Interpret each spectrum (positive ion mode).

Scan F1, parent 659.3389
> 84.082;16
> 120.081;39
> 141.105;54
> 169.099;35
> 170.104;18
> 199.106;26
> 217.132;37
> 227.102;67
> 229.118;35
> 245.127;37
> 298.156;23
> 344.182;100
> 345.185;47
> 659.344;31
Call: C32H47N6O9+; most likely C32H46N6O9 as [M+H]+. No structure assigned. Likely class: Carboxylic acids and derivatives. Estimated probability 0.93. RT 3.8 min.
Ranked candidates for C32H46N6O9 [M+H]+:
- CC(N)C(=O)N1CCCC1C(=O)NC(Cc1ccccc1)C(=O)N1CCCC1C(=O)NC(CCC(=O)O)C(=O)NC(C(=O)O)C(C)C (in silico) (23%)
- something else (77%)

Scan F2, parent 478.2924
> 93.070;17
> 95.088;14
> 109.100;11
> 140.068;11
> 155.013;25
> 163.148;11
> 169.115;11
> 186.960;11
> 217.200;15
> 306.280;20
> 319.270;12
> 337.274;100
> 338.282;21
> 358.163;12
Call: Fragments: 338.282 C17H41NO3P+, 337.274 C21H37O3+, 306.280 C20H36NO+, 163.148 C12H19+, 93.070 C7H9+. The ion is C23H45NO7P+. Likely class: Glycerophospholipids. Estimated probability 0.96. RT 6.5 min.

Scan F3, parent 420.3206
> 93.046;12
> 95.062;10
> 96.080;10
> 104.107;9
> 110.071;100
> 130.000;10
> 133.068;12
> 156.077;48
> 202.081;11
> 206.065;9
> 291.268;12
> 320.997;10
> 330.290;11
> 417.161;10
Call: C24H42N3O3+; most likely C24H41N3O3 as [M+H]+. No structure assigned. Estimated probability 0.93. RT 6.7 min.

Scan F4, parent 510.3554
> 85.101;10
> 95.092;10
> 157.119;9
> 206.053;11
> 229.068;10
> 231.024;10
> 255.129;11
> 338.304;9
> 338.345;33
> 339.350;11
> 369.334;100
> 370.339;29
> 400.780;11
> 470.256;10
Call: Ion formula probably C25H53NO7P+. Likely class: Glycerophospholipids. Estimated probability 0.79. RT 8.1 min.

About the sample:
Organism listed for the study: Homo sapiens
MS platform: maXis
Preparation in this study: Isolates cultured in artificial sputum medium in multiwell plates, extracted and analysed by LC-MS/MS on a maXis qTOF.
Material: culture
Medium: artificial sputum medium
Title: CF Strains ASM Media
Repository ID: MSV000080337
